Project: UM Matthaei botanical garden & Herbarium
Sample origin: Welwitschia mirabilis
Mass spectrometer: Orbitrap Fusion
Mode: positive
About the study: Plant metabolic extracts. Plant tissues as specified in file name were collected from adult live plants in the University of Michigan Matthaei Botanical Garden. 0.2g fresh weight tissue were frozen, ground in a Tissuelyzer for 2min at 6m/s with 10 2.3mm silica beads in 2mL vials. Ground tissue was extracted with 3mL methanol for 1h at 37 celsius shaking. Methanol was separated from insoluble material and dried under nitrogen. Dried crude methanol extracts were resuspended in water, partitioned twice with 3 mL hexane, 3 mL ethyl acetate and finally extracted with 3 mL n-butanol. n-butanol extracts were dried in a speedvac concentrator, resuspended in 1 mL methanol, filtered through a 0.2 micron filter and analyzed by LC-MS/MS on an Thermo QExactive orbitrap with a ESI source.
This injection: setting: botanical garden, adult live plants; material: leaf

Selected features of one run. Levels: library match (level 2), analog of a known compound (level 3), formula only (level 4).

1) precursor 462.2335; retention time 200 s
135.0807,51 (C9H11O+)
137.0964,21
145.1014,35
147.0804,27
159.1167,35
161.0965,27
165.0920,22
173.1326,32
175.0756,39
175.1114,36
187.1115,41 (C13H15O+)
193.0858,31
199.1118,29
201.1284,83 (C14H17O+)
203.1063,85 (C13H15O2+)
211.1124,33
217.1225,46 (C14H17O2+)
219.1381,64 (C14H19O2+)
229.1223,113 (C15H17O2+)
235.1326,38
247.1329,318 (C15H19O3+)
265.1434,999 (C15H21O4+ (C6H15NO6 lost))
292.1395,30
ID: Likely formula C21H32O10 ([M+NH4]+, ion C21H36NO10+). Class: Prenol lipids.
Structure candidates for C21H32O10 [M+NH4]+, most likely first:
  0.34 dihydrophaseic acid 4-O-glucoside, CC(C=CC1(O)C2(C)COC1(C)CC(OC1OC(CO)C(O)C(O)C1O)C2)=CC(=O)O
  0.11 CC1C2(OC3OC(CO)C(O)C(O)C3O)CC34CC(=O)OC3(CC(O)C4C)C1(C)CO2
  0.55 something else

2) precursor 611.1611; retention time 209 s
299.0550,44 (C16H11O6+)
311.0546,162 (C17H11O6+)
323.0547,225 (C18H11O6+)
329.0654,63 (C17H13O7+)
341.0654,748 (C18H13O7+)
353.0656,420 (C19H13O7+)
365.0653,232
371.0761,366 (C19H15O8+)
377.0654,102
381.0971,45 (C21H17O7+)
383.0752,50 (C20H15O8+)
391.0822,40
395.0761,822
407.0759,312
419.0759,300
425.0863,625
431.0929,48
437.0872,452
443.0974,579 (C22H19O10+ (C5H12O6 lost))
449.0930,56 (C17H21O14+ (C10H10O2 lost))
455.0970,514
461.0885,90 (C25H17O9+ (C2H14O7 lost))
473.1077,999 (C23H21O11+ (C4H10O5 lost))
479.0966,160 (C25H19O10+ (C2H12O6 lost))
491.1165,193 (C23H23O12+ (C4H8O4 lost))
497.1079,402 (C25H21O11+ (C2H10O5 lost))
503.0952,67
509.1079,65 (C26H21O11+ (CH10O5 lost))
515.1192,217 (C25H23O12+ (C2H8O4 lost))
521.1088,97 (C27H21O11+ (H10O5 lost))
527.1177,179 (C26H23O12+ (CH8O4 lost))
539.1189,274 (C27H23O12+ (H8O4 lost))
545.1298,81 (C26H25O13+ (CH6O3 lost))
557.1288,313 (C27H25O13+ (3 H2O lost))
575.1398,227 (C27H27O14+ (2 H2O lost))
593.1546,93
ID: The ion is C27H31O16+.

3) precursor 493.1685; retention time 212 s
91.9816,9
107.0494,11 (C7H7O+)
175.9481,8
205.0471,177 (C9H10NaO4+)
249.0722,17
266.0760,115 (C11H15NaO6+•)
267.0836,10 (C11H16NaO6+)
445.1488,13 (C21H26NaO9+ (CH4O2 lost))
463.1515,11
493.1684,999 (C22H30NaO11+ precursor)
ID: Likely formula C22H30O11 ([M+Na]+, ion C22H30NaO11+).
Structure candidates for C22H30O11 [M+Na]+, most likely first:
  0.18 COc1cc(C(O)C(CO)Oc2c(OC)cc(C(O)C(O)CO)cc2OC)cc(OC)c1O (in silico)
  0.82 something else

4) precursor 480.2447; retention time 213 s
145.1011,91 (C11H13+)
191.1430,32
201.1272,63 (C14H17O+)
217.1222,75 (C14H17O2+)
219.1377,222 (C14H19O2+)
235.1326,177 (C14H19O3+)
237.1477,38
238.1696,27
247.1324,190 (C15H19O3+)
253.1435,49 (C14H21O4+)
256.1540,30
265.1437,277
283.1538,999 (C15H23O5+ (C6H15NO6 lost))
301.1649,330 (C15H25O6+ (C6H13NO5 lost))
309.1916,27
433.1643,31
ID: Likely formula C21H34O11 ([M+NH4]+, ion C21H38NO11+).

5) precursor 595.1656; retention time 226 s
295.0600,191 (C17H11O5+)
307.0597,207 (C18H11O5+)
313.0706,41 (C17H13O6+)
325.0704,741 (C18H13O6+)
337.0703,423 (C19H13O6+)
349.0705,214
355.0812,402 (C19H15O7+)
361.0702,106
363.0851,33
365.1016,41 (C21H17O6+)
367.0804,42 (C20H15O7+)
375.0855,43
379.0810,815
391.0809,350
393.0974,40
403.0809,339
409.0916,682
421.0914,467
427.1022,649 (C22H19O9+ (C5H12O6 lost))
433.0903,52 (C24H17O8+ (C3H14O7 lost))
439.1024,532
445.0912,97 (C25H17O8+ (C2H14O7 lost))
457.1129,999 (C23H21O10+ (C4H10O5 lost))
463.1021,137 (C25H19O9+ (C2H12O6 lost))
475.1230,200
481.1128,362 (C25H21O10+ (C2H10O5 lost))
487.1041,77
493.1124,67 (C26H21O10+ (CH10O5 lost))
499.1236,209 (C25H23O11+ (C2H8O4 lost))
505.1121,132 (C27H21O10+ (H10O5 lost))
511.1239,217 (C26H23O11+ (CH8O4 lost))
523.1234,299 (C27H23O11+ (H8O4 lost))
529.1346,73
541.1342,314 (C27H25O12+ (3 H2O lost))
559.1443,208 (C27H27O13+ (2 H2O lost))
577.1554,90
ID: [M+H]+ of Vicenin 2 (C27H30O15); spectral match. O=c1cc(-c2ccc(O)cc2)oc2c(C3OC(CO)C(O)C(O)C3O)c(O)c(C3OC(CO)C(O)C(O)C3O)c(O)c12. Belongs to Flavonoids.

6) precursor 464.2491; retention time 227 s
145.1013,701 (C11H13+)
173.0957,44 (C12H13O+)
175.1119,171 (C12H15O+)
185.1325,26
191.1432,20
203.1431,198 (C14H19O+)
219.1380,546 (C14H19O2+)
221.1537,92 (C14H21O2+)
231.1379,134 (C15H19O2+)
237.1484,245 (C14H21O3+)
249.1485,527 (C15H21O3+)
267.1590,999 (C15H23O4+ (C6H15NO6 lost))
285.1693,62 (C15H25O5+ (C6H13NO5 lost))
ID: Likely formula C21H34O10 ([M+NH4]+, ion C21H38NO10+). Class: Prenol lipids.

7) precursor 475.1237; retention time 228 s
85.0291,32
196.8651,25
206.7934,22
256.7606,23
276.8695,21
294.0525,33
295.0609,39
307.0602,299 (C18H11O5+ (C5H12O6 lost))
313.0710,54 (C17H13O6+ (C6H10O5 lost))
319.0614,33
325.0704,279 (C18H13O6+ (C5H10O5 lost))
337.0706,999 (C19H13O6+ (C4H10O5 lost))
346.0312,23
349.0714,33
355.0812,849 (C19H15O7+ (C4H8O4 lost))
367.0813,83 (C20H15O7+ (C3H8O4 lost))
379.0811,328 (C21H15O7+ (C2H8O4 lost))
391.0809,154 (C22H15O7+ (CH8O4 lost))
403.0802,60 (C23H15O7+ (H8O4 lost))
409.0905,37
421.0914,225 (C23H17O8+ (3 H2O lost))
439.1014,220 (C23H19O9+ (2 H2O lost))
457.1128,415 (C23H21O10+ (H2O lost))
ID: The ion is C23H23O11+.

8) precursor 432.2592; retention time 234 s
85.0652,29
95.0860,105 (C7H11+)
113.0599,98 (C6H9O2+)
119.0857,46 (C9H11+)
123.0806,117 (C8H11O+)
135.1169,73 (C10H15+)
137.0965,20
147.1171,25
149.0961,194 (C10H13O+)
151.1480,24
161.1325,101 (C12H17+)
163.1117,82 (C11H15O+)
165.1273,54 (C11H17O+)
179.1434,44 (C12H19O+)
189.1274,146 (C13H17O+)
207.1380,999 (C13H19O2+)
225.1483,66 (C13H21O3+)
252.1672,28
317.1019,34
ID: Likely formula C21H34O8 ([M+NH4]+, ion C21H38NO8+).
